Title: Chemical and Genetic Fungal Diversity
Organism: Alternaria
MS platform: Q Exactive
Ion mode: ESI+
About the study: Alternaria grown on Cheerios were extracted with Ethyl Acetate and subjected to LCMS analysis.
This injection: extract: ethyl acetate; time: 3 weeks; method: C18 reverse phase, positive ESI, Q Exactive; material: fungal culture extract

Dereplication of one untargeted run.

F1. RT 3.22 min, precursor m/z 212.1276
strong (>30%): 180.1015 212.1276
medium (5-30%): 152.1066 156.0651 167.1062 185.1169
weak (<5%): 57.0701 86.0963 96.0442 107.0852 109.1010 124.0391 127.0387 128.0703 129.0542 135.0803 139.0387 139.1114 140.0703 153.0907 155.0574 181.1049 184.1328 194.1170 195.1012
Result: Ion formula C11H18NO3+; adduct and structure open.
Peaks: 212.1276: precursor; 195.1012: C11H15O3+ (NH3 lost); 194.1170: C11H16NO2+ (H2O lost); 185.1169: C10H17O3+ (HCN lost); 184.1328: C10H18NO2+ (CO lost); 180.1015: C10H14NO2+ (CH4O lost); 167.1062: C10H15O2+ (CH3NO lost); 156.0651: C7H10NO3+ (C4H8 lost); 152.1066: C9H14NO+ (C2H4O2 lost); 139.0387: C7H7O3+ (C4H11N lost); 129.0542: C6H9O3+ (C5H9N lost); 128.0703: C6H10NO2+ (C5H8O lost); 127.0387: C6H7O3+ (C5H11N lost); 57.0701: C4H9+

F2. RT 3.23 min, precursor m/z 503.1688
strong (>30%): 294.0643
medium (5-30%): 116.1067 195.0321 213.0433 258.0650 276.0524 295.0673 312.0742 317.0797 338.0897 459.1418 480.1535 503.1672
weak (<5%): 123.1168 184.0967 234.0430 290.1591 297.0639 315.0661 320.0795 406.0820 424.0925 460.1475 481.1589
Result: No annotation.

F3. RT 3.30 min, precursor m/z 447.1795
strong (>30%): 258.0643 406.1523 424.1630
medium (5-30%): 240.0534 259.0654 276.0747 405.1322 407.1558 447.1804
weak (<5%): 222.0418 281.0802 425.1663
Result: Unassigned.

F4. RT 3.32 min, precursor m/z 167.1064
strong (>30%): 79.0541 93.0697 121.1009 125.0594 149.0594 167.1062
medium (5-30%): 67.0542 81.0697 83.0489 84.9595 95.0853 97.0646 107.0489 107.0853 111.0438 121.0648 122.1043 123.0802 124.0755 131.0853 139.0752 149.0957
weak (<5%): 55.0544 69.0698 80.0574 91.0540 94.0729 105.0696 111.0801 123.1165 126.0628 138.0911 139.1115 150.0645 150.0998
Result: Ion formula C10H15O2+; adduct and structure open.
Peaks: 167.1062: precursor; 149.0957: C10H13O+ (H2O lost); 139.0752: C8H11O2+ (C2H4 lost); 131.0853: C10H11+ (2 H2O lost); 125.0594: C7H9O2+ (C3H6 lost); 123.1165: C9H15+ (CO2 lost); 123.0802: C8H11O+ (C2H4O lost); 121.1009: C9H13+ (CH2O2 lost); 121.0648: C8H9O+ (C2H6O lost); 111.0438: C6H7O2+ (C4H8 lost); 107.0853: C8H11+ (C2H4O2 lost); 107.0489: C7H7O+ (C3H8O lost); 105.0696: C8H9+ (C2H6O2 lost); 97.0646: C6H9O+ (C4H6O lost); 95.0853: C7H11+ (C3H4O2 lost); 93.0697: C7H9+ (C3H6O2 lost); 91.0540: C7H7+ (C3H8O2 lost); 83.0489: C5H7O+ (C5H8O lost); 81.0697: C6H9+ (C4H6O2 lost); 79.0541: C6H7+ (C4H8O2 lost); 67.0542: C5H7+

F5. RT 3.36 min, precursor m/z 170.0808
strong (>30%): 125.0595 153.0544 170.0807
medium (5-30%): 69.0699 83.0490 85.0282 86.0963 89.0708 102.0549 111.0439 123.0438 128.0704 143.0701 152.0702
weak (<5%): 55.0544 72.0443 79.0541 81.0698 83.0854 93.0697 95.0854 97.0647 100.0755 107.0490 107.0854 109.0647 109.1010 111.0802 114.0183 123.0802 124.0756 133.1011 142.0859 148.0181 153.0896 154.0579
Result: Ion formula C8H12NO3+; adduct and structure open.
Peaks: 170.0807: precursor; 153.0544: C8H9O3+ (NH3 lost); 152.0702: C8H10NO2+ (H2O lost); 143.0701: C7H11O3+ (HCN lost); 128.0704: C6H10NO2+ (C2H2O lost); 125.0595: C7H9O2+ (CH3NO lost); 124.0756: C7H10NO+ (CH2O2 lost); 123.0438: C7H7O2+ (CH5NO lost); 114.0183: C4H4NO3+ (C4H8 lost); 111.0802: C7H11O+ (CHNO2 lost); 111.0439: C6H7O2+ (C2H5NO lost); 109.0647: C7H9O+ (CH3NO2 lost); 107.0490: C7H7O+ (CH5NO2 lost); 102.0549: C4H8NO2+ (C4H4O lost); 100.0755: C5H10NO+ (C3H2O2 lost); 97.0647: C6H9O+ (C2H3NO2 lost); 93.0697: C7H9+ (CH3NO3 lost); 86.0963: C5H12N+ (C3O3 lost); 85.0282: C4H5O2+ (C4H7NO lost); 83.0854: C6H11+ (C2HNO3 lost); 83.0490: C5H7O+ (C3H5NO2 lost); 81.0698: C6H9+ (C2H3NO3 lost); 79.0541: C6H7+ (C2H5NO3 lost); 72.0443: C3H6NO+ (C5H6O2 lost); 69.0699: C5H9+

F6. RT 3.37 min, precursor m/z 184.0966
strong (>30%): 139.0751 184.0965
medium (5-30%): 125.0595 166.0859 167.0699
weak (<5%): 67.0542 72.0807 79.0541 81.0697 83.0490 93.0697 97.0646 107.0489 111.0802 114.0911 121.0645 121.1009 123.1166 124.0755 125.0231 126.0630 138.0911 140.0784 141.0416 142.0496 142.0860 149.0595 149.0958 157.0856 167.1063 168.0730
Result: Ion formula C9H14NO3+; adduct and structure open.
Peaks: 184.0965: precursor; 167.0699: C9H11O3+ (NH3 lost); 166.0859: C9H12NO2+ (H2O lost); 157.0856: C8H13O3+ (HCN lost); 142.0860: C7H12NO2+ (C2H2O lost); 142.0496: C6H8NO3+ (C3H6 lost); 139.0751: C8H11O2+ (CH3NO lost); 125.0595: C7H9O2+ (C2H5NO lost); 124.0755: C7H10NO+ (C2H4O2 lost); 121.0645: C8H9O+ (CH5NO2 lost); 111.0802: C7H11O+ (C2H3NO2 lost); 97.0646: C6H9O+ (C3H5NO2 lost); 93.0697: C7H9+ (C2H5NO3 lost); 81.0697: C6H9+; 72.0807: C4H10N+

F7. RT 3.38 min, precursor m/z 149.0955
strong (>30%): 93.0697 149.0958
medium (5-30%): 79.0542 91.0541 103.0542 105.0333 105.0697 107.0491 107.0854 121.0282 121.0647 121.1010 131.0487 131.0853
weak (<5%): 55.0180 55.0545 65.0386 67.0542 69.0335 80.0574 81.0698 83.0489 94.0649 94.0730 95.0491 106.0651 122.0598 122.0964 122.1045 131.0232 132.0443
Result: Ion formula C10H13O+; adduct and structure open.
Peaks: 149.0958: precursor; 131.0853: C10H11+ (H2O lost); 121.1010: C9H13+ (CO lost); 121.0647: C8H9O+ (C2H4 lost); 107.0854: C8H11+ (C2H2O lost); 107.0491: C7H7O+ (C3H6 lost); 105.0697: C8H9+ (C2H4O lost); 105.0333: C7H5O+ (C3H8 lost); 103.0542: C8H7+ (C2H6O lost); 95.0491: C6H7O+ (C4H6 lost); 93.0697: C7H9+ (C3H4O lost); 91.0541: C7H7+ (C3H6O lost); 81.0698: C6H9+ (C4H4O lost); 79.0542: C6H7+ (C4H6O lost); 69.0335: C4H5O+ (C6H8 lost); 67.0542: C5H7+ (C5H6O lost); 55.0180: C3H3O+ (C7H10 lost)

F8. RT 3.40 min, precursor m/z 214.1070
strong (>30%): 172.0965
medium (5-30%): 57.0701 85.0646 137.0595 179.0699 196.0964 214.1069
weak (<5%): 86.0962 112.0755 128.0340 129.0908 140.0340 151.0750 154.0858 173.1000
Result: Ion formula C10H16NO4+; adduct and structure open.
Peaks: 214.1069: precursor; 196.0964: C10H14NO3+ (H2O lost); 179.0699: C10H11O3+ (H2O + NH3 lost); 172.0965: C8H14NO3+ (C2H2O lost); 151.0750: C9H11O2+ (CH5NO2 lost); 137.0595: C8H9O2+ (C2H7NO2 lost); 85.0646: C5H9O+; 57.0701: C4H9+

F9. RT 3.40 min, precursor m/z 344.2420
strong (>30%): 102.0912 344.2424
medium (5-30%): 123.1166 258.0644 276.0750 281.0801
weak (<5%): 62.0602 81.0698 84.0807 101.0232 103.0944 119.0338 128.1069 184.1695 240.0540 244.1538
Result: Likely formula C18H33NO5 ([M+H]+, ion C18H34NO5+). Class: Fatty Acyls.
Peaks: 344.2424: precursor; 128.1069: C7H14NO+; 123.1166: C9H15+; 102.0912: C5H12NO+; 101.0232: C4H5O3+; 81.0698: C6H9+; 62.0602: C2H8NO+
Ranked candidates for C18H33NO5 [M+H]+: CCCOC(=O)CCC(=O)OC1CC(C)(C)N(CCO)C(C)(C)C1 (in silico) (0.07); CC(C)OC(=O)CCC(=O)OC1CC(C)(C)N(CCO)C(C)(C)C1 (in silico) (0.04); something else (0.89)

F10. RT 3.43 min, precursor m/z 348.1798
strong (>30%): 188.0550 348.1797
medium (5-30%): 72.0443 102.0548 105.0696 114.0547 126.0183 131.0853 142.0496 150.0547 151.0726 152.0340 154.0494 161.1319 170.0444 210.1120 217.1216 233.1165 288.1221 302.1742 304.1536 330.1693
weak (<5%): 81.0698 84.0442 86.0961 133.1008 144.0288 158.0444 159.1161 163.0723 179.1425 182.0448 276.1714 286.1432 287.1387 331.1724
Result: Ion formula C19H26NO5+; adduct and structure open.
Peaks: 348.1797: precursor; 330.1693: C19H24NO4+ (H2O lost); 304.1536: C17H22NO4+ (C2H4O lost); 302.1742: C18H24NO3+ (CH2O2 lost); 288.1221: C16H18NO4+ (C3H8O lost); 286.1432: C17H20NO3+ (C2H6O2 lost); 276.1714: C17H24O3+•; 233.1165: C14H17O3+; 217.1216: C14H17O2+; 210.1120: C11H16NO3+; 188.0550: C7H10NO5+; 182.0448: C8H8NO4+; 179.1425: C12H19O+; 170.0444: C7H8NO4+; 161.1319: C12H17+; 159.1161: C12H15+; 158.0444: C6H8NO4+; 154.0494: C7H8NO3+; 152.0340: C7H6NO3+; 150.0547: C8H8NO2+; 144.0288: C5H6NO4+; 142.0496: C6H8NO3+; 133.1008: C10H13+; 131.0853: C10H11+; 126.0183: C5H4NO3+; 114.0547: C5H8NO2+; 105.0696: C8H9+; 102.0548: C4H8NO2+; 86.0961: C5H12N+; 84.0442: C4H6NO+; 81.0698: C6H9+; 72.0443: C3H6NO+

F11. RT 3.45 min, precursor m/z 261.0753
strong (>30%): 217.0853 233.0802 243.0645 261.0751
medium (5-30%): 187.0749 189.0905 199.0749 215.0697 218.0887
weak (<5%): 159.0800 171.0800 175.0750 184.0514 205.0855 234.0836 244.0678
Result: Ion formula C14H13O5+; adduct and structure open.
Peaks: 261.0751: precursor; 243.0645: C14H11O4+ (H2O lost); 233.0802: C13H13O4+ (CO lost); 217.0853: C13H13O3+ (CO2 lost); 215.0697: C13H11O3+ (CH2O2 lost); 199.0749: C13H11O2+ (CH2O3 lost); 189.0905: C12H13O2+ (C2O3 lost); 187.0749: C12H11O2+ (C2H2O3 lost)

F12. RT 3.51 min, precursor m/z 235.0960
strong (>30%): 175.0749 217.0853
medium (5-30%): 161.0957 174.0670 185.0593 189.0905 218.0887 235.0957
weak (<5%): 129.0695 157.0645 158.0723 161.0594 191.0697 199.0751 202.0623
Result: Ion formula C13H15O4+; adduct and structure open.
Peaks: 235.0957: precursor; 217.0853: C13H13O3+ (H2O lost); 189.0905: C12H13O2+ (CH2O2 lost); 185.0593: C12H9O2+ (CH6O2 lost); 175.0749: C11H11O2+ (C2H4O2 lost); 161.0957: C11H13O+ (C2H2O3 lost)

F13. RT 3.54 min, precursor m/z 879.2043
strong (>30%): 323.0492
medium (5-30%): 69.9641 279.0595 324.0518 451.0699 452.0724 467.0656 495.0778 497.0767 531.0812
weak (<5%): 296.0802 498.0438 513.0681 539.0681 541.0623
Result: Unknown.

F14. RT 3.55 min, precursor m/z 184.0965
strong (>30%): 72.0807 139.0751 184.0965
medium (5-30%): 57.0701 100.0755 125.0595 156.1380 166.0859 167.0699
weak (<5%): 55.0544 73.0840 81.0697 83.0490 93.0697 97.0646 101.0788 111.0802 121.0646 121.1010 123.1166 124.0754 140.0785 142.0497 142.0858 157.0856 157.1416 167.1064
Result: Ion formula C9H14NO3+; adduct and structure open.
Peaks: 184.0965: precursor; 167.0699: C9H11O3+ (NH3 lost); 166.0859: C9H12NO2+ (H2O lost); 157.0856: C8H13O3+ (HCN lost); 142.0858: C7H12NO2+ (C2H2O lost); 139.0751: C8H11O2+ (CH3NO lost); 125.0595: C7H9O2+ (C2H5NO lost); 100.0755: C5H10NO+ (C4H4O2 lost); 97.0646: C6H9O+ (C3H5NO2 lost); 83.0490: C5H7O+; 81.0697: C6H9+; 72.0807: C4H10N+; 57.0701: C4H9+

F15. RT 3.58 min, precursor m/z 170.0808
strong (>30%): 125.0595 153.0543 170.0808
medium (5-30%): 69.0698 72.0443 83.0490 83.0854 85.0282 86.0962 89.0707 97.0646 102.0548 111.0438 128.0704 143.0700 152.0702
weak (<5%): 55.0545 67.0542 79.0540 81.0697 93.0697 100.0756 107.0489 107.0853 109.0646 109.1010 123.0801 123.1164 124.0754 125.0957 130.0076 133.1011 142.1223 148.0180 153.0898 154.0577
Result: Ion formula C8H12NO3+; adduct and structure open.
Peaks: 170.0808: precursor; 153.0543: C8H9O3+ (NH3 lost); 152.0702: C8H10NO2+ (H2O lost); 143.0700: C7H11O3+ (HCN lost); 128.0704: C6H10NO2+ (C2H2O lost); 125.0595: C7H9O2+ (CH3NO lost); 124.0754: C7H10NO+ (CH2O2 lost); 111.0438: C6H7O2+ (C2H5NO lost); 109.0646: C7H9O+ (CH3NO2 lost); 107.0489: C7H7O+ (CH5NO2 lost); 102.0548: C4H8NO2+ (C4H4O lost); 100.0756: C5H10NO+ (C3H2O2 lost); 97.0646: C6H9O+ (C2H3NO2 lost); 93.0697: C7H9+ (CH3NO3 lost); 86.0962: C5H12N+ (C3O3 lost); 85.0282: C4H5O2+ (C4H7NO lost); 83.0854: C6H11+ (C2HNO3 lost); 83.0490: C5H7O+ (C3H5NO2 lost); 81.0697: C6H9+ (C2H3NO3 lost); 79.0540: C6H7+ (C2H5NO3 lost); 72.0443: C3H6NO+ (C5H6O2 lost); 69.0698: C5H9+; 67.0542: C5H7+; 55.0545: C4H7+

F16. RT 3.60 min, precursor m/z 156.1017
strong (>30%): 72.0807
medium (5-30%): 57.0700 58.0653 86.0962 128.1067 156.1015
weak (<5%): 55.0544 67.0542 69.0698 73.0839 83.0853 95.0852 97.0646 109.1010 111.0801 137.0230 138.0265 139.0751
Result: Ion formula C8H14NO2+; adduct and structure open.
Peaks: 156.1015: precursor; 128.1067: C7H14NO+ (CO lost); 97.0646: C6H9O+ (C2H5NO lost); 86.0962: C5H12N+ (C3H2O2 lost); 72.0807: C4H10N+ (C4H4O2 lost); 69.0698: C5H9+ (C3H5NO2 lost); 58.0653: C3H8N+ (C5H6O2 lost); 57.0700: C4H9+ (C4H5NO2 lost); 55.0544: C4H7+

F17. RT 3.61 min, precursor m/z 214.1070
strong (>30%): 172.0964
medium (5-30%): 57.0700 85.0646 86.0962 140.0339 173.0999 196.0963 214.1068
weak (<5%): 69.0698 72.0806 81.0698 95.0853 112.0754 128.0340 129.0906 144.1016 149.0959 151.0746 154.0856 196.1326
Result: Likely formula C10H15NO4 ([M+H]+, ion C10H16NO4+).
Peaks: 214.1068: precursor; 196.0963: C10H14NO3+ (H2O lost); 172.0964: C8H14NO3+ (C2H2O lost); 140.0339: C6H6NO3+ (C4H10O lost); 112.0754: C6H10NO+; 86.0962: C5H12N+; 85.0646: C5H9O+; 57.0700: C4H9+

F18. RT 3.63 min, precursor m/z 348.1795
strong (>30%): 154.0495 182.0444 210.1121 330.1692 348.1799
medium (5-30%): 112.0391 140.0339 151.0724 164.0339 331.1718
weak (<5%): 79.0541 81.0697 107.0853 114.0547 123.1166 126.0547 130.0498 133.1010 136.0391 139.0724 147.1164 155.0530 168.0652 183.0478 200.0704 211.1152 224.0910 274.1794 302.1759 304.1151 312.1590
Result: Likely formula C19H25NO5 ([M+H]+, ion C19H26NO5+).
Peaks: 348.1799: precursor; 330.1692: C19H24NO4+ (H2O lost); 312.1590: C19H22NO3+ (2 H2O lost); 210.1121: C11H16NO3+; 182.0444: C8H8NO4+; 168.0652: C8H10NO3+; 164.0339: C8H6NO3+; 154.0495: C7H8NO3+; 140.0339: C6H6NO3+; 136.0391: C7H6NO2+; 133.1010: C10H13+; 112.0391: C5H6NO2+
